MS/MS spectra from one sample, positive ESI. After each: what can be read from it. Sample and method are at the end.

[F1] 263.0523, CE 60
55.0543 11 C4H7+
57.0335 11 C3H5O+
59.0492 2
65.0385 2
67.0543 1
69.0334 47 C4H5O+
71.0488 1 C4H7O+
73.0284 6 C3H5O2+
73.0648 1
83.0490 40 C5H7O+
84.0443 5
85.0283 9 C4H5O2+
87.0442 2 C4H7O2+
97.0283 1
98.9840 100 H4O4P+
101.0596 3
111.0439 12 C6H7O2+
127.0154 1
129.0545 68 C6H9O3+
130.0501 2
136.0394 1
147.0227 2
147.0652 2
165.0755 4 C6H13O5+ (loss of H3PO4)
171.0227 3
Tentative: Sorbitol-6-phosphate (C6H15O9P, [M+H]+), O=P(O)(O)OCC(O)C(O)C(O)C(O)CO, or a close isomer. (Organic oxygen compounds > Organooxygen compounds). Retention time: 0.5 min.

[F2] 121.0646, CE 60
50.0154 1
51.0232 2
53.0388 1
55.0180 1
65.0385 36 C5H5+ (loss of C3H4O)
77.0384 28 C6H5+ (loss of C2H4O)
78.0464 1
79.0543 1
84.9596 2
85.0647 2
91.0541 58 C7H7+ (loss of CH2O)
93.0334 2
93.0446 2
93.0698 47 C7H9+ (loss of CO)
94.0413 2
95.0490 53 C6H7O+ (loss of C2H2)
102.0463 2
103.0541 73 C8H7+ (loss of H2O)
105.0446 51
111.0438 3
121.0646 100 precursor
Ion formula C8H9O+; adduct and structure open. Retention time: 0.5 min.

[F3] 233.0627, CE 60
55.0545 1
56.0497 3
67.0542 1
69.0336 5 C4H5O+
70.0652 2
71.0135 1
71.0494 1
71.9457 1
72.0807 4
74.0238 2
83.0492 5 C5H7O+
84.0443 22
85.0284 5 C4H5O2+
86.0600 6
87.0441 9 C4H7O2+
95.0495 2 C6H7O+
97.0281 2
98.9843 5
104.0707 7
114.0550 2
124.0757 2
127.0392 2
127.0721 1
127.9395 2
130.0499 6
134.0446 2
155.0335 2
156.0415 3
169.0495 4
185.0434 2
187.0805 2
197.0439 2
215.0527 44 C7H12NaO6+ (loss of H2O)
216.0864 3
233.0633 100 precursor
Ion formula C7H14NaO7+; adduct and structure open. Another ion of the same compound would help confirm this. Retention time: 0.6 min.

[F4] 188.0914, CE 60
55.0543 8 C4H7+
56.0496 16 C3H6N+
60.0444 8 C2H6NO+
65.0386 4
67.0542 8 C5H7+
68.0493 10 C4H6N+
69.0334 4
70.0652 4
79.0542 6 C6H7+
81.0698 3
82.0650 8 C5H8N+
83.0491 16 C5H7O+
84.0442 6 C4H6NO+
84.0806 12 C5H10N+
95.0493 3
96.0444 3
96.0807 20 C6H10N+ (loss of C2H4O4)
100.0754 9 C5H10NO+ (loss of C3H4O3)
101.0598 7 C5H9O2+ (loss of C3H5NO2)
107.0492 4
110.0600 11 C6H8NO+ (loss of C2H6O3)
111.0441 4 C6H7O2+ (loss of C2H7NO2)
114.0549 12 C5H8NO2+ (loss of C3H6O2)
114.0913 26 C6H12NO+ (loss of C2H2O3)
124.0758 5 C7H10NO+ (loss of CH2O2 + H2O)
125.0596 4 C7H9O2+ (loss of CH5NO2)
128.0708 4 C6H10NO2+ (loss of C2H4O2)
135.0442 3
142.0501 7 C6H8NO3+ (loss of C2H6O)
142.0862 100 C7H12NO2+ (loss of CH2O2)
146.0810 23 C6H12NO3+ (loss of C2H2O)
152.0705 3
153.0548 3
160.0972 5 C7H14NO3+ (loss of CO)
170.0806 6 C8H12NO3+ (loss of H2O)
188.0915 33 precursor
Likely formula C8H13NO4 ([M+H]+, ion C8H14NO4+). Likely class: Carboxylic acids and derivatives. Retention time: 0.6 min.

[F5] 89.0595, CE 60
53.0024 15
53.0387 18 C4H5+ (loss of 2 H2O)
55.0543 4
56.9423 3
57.0335 22 C3H5O+ (loss of CH4O)
59.0491 18 C3H7O+ (loss of CH2O)
61.0397 3
71.0127 27
71.0491 100 C4H7O+ (loss of H2O)
72.0443 15
72.0807 10
89.0596 63 precursor
Likely formula C4H8O2 ([M+H]+, ion C4H9O2+). Retention time: 0.6 min.
Candidates for C4H8O2 [M+H]+, with the chance of each: isobutanoate, CC(C)C(=O)O (0.35); 2-hydroxy-2-methylpropanal, CC(C)(O)C=O (0.06); 1-Hydroxybutan-2-one, CCC(=O)CO (0.05); but-2-ene-1,4-diol, OCC=CCO (0.04); 1,4-Dioxane, C1COCCO1 (0.03); not listed (0.47)

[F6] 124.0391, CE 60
53.0387 1 C4H5+ (loss of C2HNO2)
68.0494 1 C4H6N+ (loss of C2O2)
78.0337 7 C5H4N+ (loss of CH2O2)
79.0415 1
80.0494 31 C5H6N+ (loss of CO2)
81.0528 1
96.0443 21 C5H6NO+ (loss of CO)
112.0390 1
124.0393 100 precursor
Neutral formula C6H5NO2 ([M+H]+); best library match nicotinic acid, SMILES O=C(O)c1cccnc1. Could also be Isonicotinic acid (O=C(O)c1ccncc1). Compound class: Pyridines and derivatives. Retention time: 0.6 min.

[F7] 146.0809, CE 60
55.9346 2
56.0496 6 C3H6N+ (loss of C3H6O3)
56.9423 4
57.0336 15 C3H5O+ (loss of C3H7NO2)
58.0652 2
60.0556 15
68.0494 8 C4H6N+ (loss of C2H6O3)
69.0334 20 C4H5O+ (loss of C2H7NO2)
70.0369 2
70.0651 3
72.0444 2
72.9371 9
74.0237 3
82.0651 8 C5H8N+ (loss of CH2O2 + H2O)
83.0602 4
85.0285 3
86.0315 2
86.0599 87 C4H8NO+ (loss of C2H4O2)
87.0440 86 C4H7O2+ (loss of C2H5NO)
90.9476 5
91.0541 2
98.0602 2
100.0392 4 C4H6NO2+ (loss of C2H6O)
100.0472 3
100.0756 11 C5H10NO+ (loss of CH2O2)
104.0704 12 C4H10NO2+ (loss of C2H2O)
111.0553 9
113.9637 7
116.0705 7 C5H10NO2+ (loss of CH2O)
118.0650 2
118.9673 2
128.0708 3
128.0818 10
129.0655 3
131.9742 3
146.0811 100 precursor
Ion formula C6H12NO3+; adduct and structure open. Likely class: Carboxylic acids and derivatives. Retention time: 0.6 min.

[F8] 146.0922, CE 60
55.0179 2
56.0495 7 C3H6N+ (loss of C2H6N2O2)
56.9423 3
57.0335 16 C3H5O+ (loss of C2H7N3O)
58.0653 2
60.0557 19
68.0494 7 C4H6N+ (loss of CH6N2O2)
69.0334 26 C4H5O+ (loss of CH7N3O)
70.0368 2
70.0651 3
72.0443 2
72.9371 10
74.0235 3
82.0650 7
83.0488 2
83.0600 4
85.0282 3
86.0317 3
86.0599 100 C4H8NO+ (loss of CH4N2O)
87.0439 96 C4H7O2+ (loss of CH5N3)
90.9476 4
91.0543 2
98.0599 2
100.0391 4 C4H6NO2+ (loss of CH6N2)
100.0755 12
104.0704 15 C4H10NO2+ (loss of CH2N2)
111.0552 10 C5H7N2O+ (loss of H2O + NH3)
113.9637 7
116.0705 7
118.0652 2
118.9674 2
128.0707 3
128.0817 9 C5H10N3O+ (loss of H2O)
129.0658 4
131.9743 3
146.0924 85 precursor
Likely formula C5H11N3O2 ([M+H]+, ion C5H12N3O2+). Likely class: Carboxylic acids and derivatives. Retention time: 0.6 min.
Candidates for C5H11N3O2 [M+H]+, with the chance of each: 4-(hydrazinylmethylideneamino)butanoic acid, NN=CNCCCC(=O)O (0.45); 4-guanidinobutanoic acid, NC(N)=NCCCC(=O)O (0.29); not listed (0.26)

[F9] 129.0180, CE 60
53.0024 1
53.0388 3
55.0180 4
55.0543 28
55.9344 3
57.0336 45 C3H5O+ (loss of C2O3)
59.0492 6
61.0284 1
65.0385 6
67.0542 3
68.0256 2
68.9970 62 C3HO2+ (loss of C2H4O2)
69.0334 100
71.0127 1
71.0491 3
73.0283 17 C3H5O2+ (loss of C2O2)
73.0647 2
81.0334 2
83.0127 5 C4H3O2+ (loss of CH2O2)
83.0490 69
84.0205 3
84.0443 2
85.0283 39 C4H5O2+ (loss of CO2)
87.0076 2
87.0439 2
93.0333 1
97.0281 2
99.0439 4
101.0597 4
111.0440 19
114.9709 1
129.0181 7 precursor
Ion formula C5H5O4+; adduct and structure open. Possibly formed in the source. Retention time: 0.6 min.

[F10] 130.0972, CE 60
56.0496 9 C3H6N+ (loss of C2H6N2O)
70.0651 11 C4H8N+ (loss of CH4N2O)
84.0443 100 C4H6NO+ (loss of CH6N2)
84.0807 19
112.0868 1
Ion formula C5H12N3O+; adduct and structure open. Retention time: 0.6 min.
Candidates for C5H11N3O [M+H]+, with the chance of each: 4-guanidinobutanal, N=C(N)NCCCC=O (0.24); 2-hydroxypyrrolidine-1-carboximidamide, N=C(N)N1CCCC1O (0.04); not listed (0.72)

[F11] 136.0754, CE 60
55.9345 3
65.0385 8 C5H5+ (loss of C3H5NO)
67.0290 6
91.0541 100 C7H7+ (loss of CH3NO)
92.0241 14
94.0398 16
105.0444 2
107.0490 11 C7H7O+ (loss of CH3N)
109.0106 9
109.0510 5
118.0651 3
119.0352 78
119.0484 19 C8H7O+ (loss of NH3)
Ion formula C8H10NO+; adduct and structure open. Possibly formed in the source. Retention time: 0.6 min.

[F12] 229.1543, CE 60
55.0180 1
58.0652 12 C3H8N+
59.0730 3
60.0808 8 C3H10N+
67.0540 1
68.0494 5 C4H6N+
70.0651 97 C4H8N+
81.0446 5 C4H5N2+
95.0601 7 C5H7N2+
96.0806 10 C6H10N+
98.0597 1
114.0550 6 C5H8NO2+
114.0911 4 C6H12NO+
116.0706 2
124.0755 4 C7H10NO+
127.0502 2
130.9812 1
142.0862 42 C7H12NO2+ (loss of C4H9NO)
170.0814 1
183.1130 3
188.9251 1
229.1545 100 precursor
Ion formula C11H21N2O3+; adduct and structure open. Likely class: Carboxylic acids and derivatives. Retention time: 0.6 min.
Candidates for C11H20N2O3 [M]+, with the chance of each: Tmap, CC(C(=O)N1CCCC1C(=O)[O-])[N+](C)(C)C (0.30); not listed (0.70)

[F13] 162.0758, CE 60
53.9392 15
55.9345 3
56.0496 28 C3H6N+
57.0336 7 C3H5O+
57.9348 28
58.0651 6 C3H8N+
58.9427 26
70.0651 18 C4H8N+ (loss of C2H4O4)
72.9373 3
74.0599 100 C3H8NO+ (loss of C3H4O3)
75.9452 9
76.9532 3
81.0700 3
84.0443 43 C4H6NO+ (loss of C2H6O3)
84.9596 7
85.0284 5 C4H5O2+ (loss of C2H7NO2)
88.9524 4
89.9600 4
93.9559 6
98.0600 7 C5H8NO+ (loss of CH2O2 + H2O)
98.0964 3
98.9613 3
102.0549 27 C4H8NO2+ (loss of C2H4O2)
102.9564 6
103.0389 4 C4H7O3+ (loss of C2H5NO)
103.9394 3
116.0705 16 C5H10NO2+ (loss of CH2O2)
116.1070 13
116.9718 74
117.9796 52
120.0655 54 C4H10NO3+ (loss of C2H2O)
126.0550 3
130.0497 10 C5H8NO3+ (loss of CH4O)
134.0810 3
144.0657 11 C6H10NO3+ (loss of H2O)
162.0760 4 precursor
Likely formula C6H11NO4 ([M+H]+, ion C6H12NO4+). Likely class: Carboxylic acids and derivatives. Retention time: 0.6 min.
Candidates for C6H11NO4 [M+H]+, with the chance of each: N-acetyl-threonine, CC(=O)NC(C(=O)O)C(C)O (0.21); not listed (0.79)

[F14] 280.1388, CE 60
55.0543 16 C4H7+
55.9345 15
56.0495 10
57.0336 7
58.0289 7
59.0365 12
67.0543 5
69.0334 24
70.0288 5
72.0807 100 C4H10N+
73.0283 6
81.0333 8
82.0651 7
84.0442 8
84.0807 68 C5H10N+
85.0283 21 C4H5O2+
86.0963 12 C5H12N+
87.0314 31
97.0283 23 C5H5O2+
99.0442 6
102.0913 16 C5H12NO+
112.0392 23
114.0913 14 C6H12NO+
118.0862 29 C5H12NO2+
127.0389 15
130.0861 22 C6H12NO2+
143.0577 11
150.0915 9 C9H12NO+
161.0683 8
187.9767 7
196.0968 6 C10H14NO3+ (loss of CH8O4)
198.1123 21 C10H16NO3+ (loss of CH6O4)
216.1228 90 C10H18NO4+ (loss of CH2O2 + H2O)
234.1339 14 C10H20NO5+ (loss of CH2O2)
244.1178 69 C11H18NO5+ (loss of 2 H2O)
262.1283 91 C11H20NO6+ (loss of H2O)
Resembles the [M+H]+ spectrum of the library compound (CC(C)(C)C(N)C(=O)OCC(=O)C(O)C(O)C(O)CO, m/z 294.1547); the precursor differs by -CH2. Likely C11H21NO7, observed as [M+H]+. The scaffold is a hypothesis. Retention time: 0.6 min.

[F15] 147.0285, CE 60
53.0024 3
53.0387 1
55.0180 2
55.0543 13
55.9345 4
57.0336 11 C3H5O+ (loss of C2H2O4)
59.0492 2
61.0283 4
65.0385 10
67.0541 4
68.9970 100 C3HO2+ (loss of C2H6O3)
69.0334 57 C4H5O+ (loss of CH2O4)
71.0490 2
73.0284 3
83.0490 39
84.0444 2
84.0807 1
85.0283 15 C4H5O2+ (loss of CH2O3)
87.0075 30 C3H3O3+ (loss of C2H4O2)
87.0439 2
91.0541 21
99.0439 4
101.0595 2
105.0031 1
111.0440 20
114.9714 2
119.0491 16
128.9508 2
129.0181 32 C5H5O4+ (loss of H2O)
129.0545 6
Likely formula C5H6O5 ([M+H]+, ion C5H7O5+). Retention time: 0.7 min.
Candidates for C5H6O5 [M+H]+, with the chance of each: 3-hydroxypent-2-enedioic acid, O=C(O)C=C(O)CC(=O)O (0.29); 2-hydroxy-2-methyl-1,3-dioxane-4,6-dione, CC1(O)OC(=O)CC(=O)O1 (0.04); not listed (0.67)

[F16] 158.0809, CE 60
55.0181 12 C3H3O+
58.0652 32 C3H8N+
61.0284 17 C2H5O2+ (loss of C5H7NO)
65.0386 15 C5H5+ (loss of C2H7NO3)
66.0420 14
67.0541 44 C5H7+ (loss of C2H5NO3)
68.0494 22 C4H6N+ (loss of C3H6O3)
68.0575 10
68.9971 12 C3HO2+ (loss of C4H11NO)
70.0005 10
70.0651 61 C4H8N+ (loss of C3H4O3)
83.0490 15 C5H7O+ (loss of C2H5NO2)
84.0523 27
84.0808 13 C5H10N+ (loss of C2H2O3)
84.9595 28
94.0650 100 C6H8N+ (loss of CH2O2 + H2O)
95.0490 40 C6H7O+ (loss of CH5NO2)
96.0444 81 C5H6NO+ (loss of C2H6O2)
96.0525 60
98.0599 62 C5H8NO+ (loss of C2H4O2)
105.0445 26
106.0479 21
110.0600 29 C6H8NO+ (loss of CH4O2)
111.9685 15
112.0112 14
112.0475 14
112.0756 50 C6H10NO+ (loss of CH2O2)
112.0868 26
115.9699 18
122.0600 61 C7H8NO+ (loss of 2 H2O)
125.0027 10
129.9861 31
140.0061 12
140.0705 84 C7H10NO2+ (loss of H2O)
144.0014 16
158.0823 26 precursor
Likely formula C7H11NO3 ([M+H]+, ion C7H12NO3+). Retention time: 0.7 min.

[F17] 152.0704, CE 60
53.0388 1
53.9393 2
56.9424 1
57.9428 1
58.0652 20
59.0730 12
65.0386 3
67.0415 1
72.9371 1
77.0385 4
79.0541 13 C6H7+ (loss of C2H3NO2)
80.0494 8 C5H6N+ (loss of C3H4O2)
81.0530 1
81.0571 6
87.9936 1
94.0649 5 C6H8N+ (loss of C2H2O2)
95.0491 11 C6H7O+ (loss of C2H3NO)
96.0443 2
96.0523 2
96.0804 4
105.0447 10
106.0040 1
106.0650 11 C7H8N+ (loss of CH2O2)
107.0492 2
109.0519 1
110.0350 3
122.0598 1
123.0680 3
124.0476 1
124.0756 9 C7H10NO+ (loss of CO)
128.0449 1
134.0600 100 C8H8NO+ (loss of H2O)
135.0303 4
137.0468 1
152.0707 23 precursor
Ion formula C8H10NO2+; adduct and structure open. Retention time: 0.7 min.

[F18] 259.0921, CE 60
56.0496 6 C3H6N+
84.0443 100 C4H6NO+
84.0807 2
100.0214 4
130.0498 55 C5H8NO3+
146.0272 2
Ion formula C10H15N2O6+; adduct and structure open. Likely class: Carboxylic acids and derivatives. Retention time: 0.7 min.

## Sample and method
Acquired on: Thermo Q Exactive Orbitrap
Method: positive mode
Run type: pooled QC
This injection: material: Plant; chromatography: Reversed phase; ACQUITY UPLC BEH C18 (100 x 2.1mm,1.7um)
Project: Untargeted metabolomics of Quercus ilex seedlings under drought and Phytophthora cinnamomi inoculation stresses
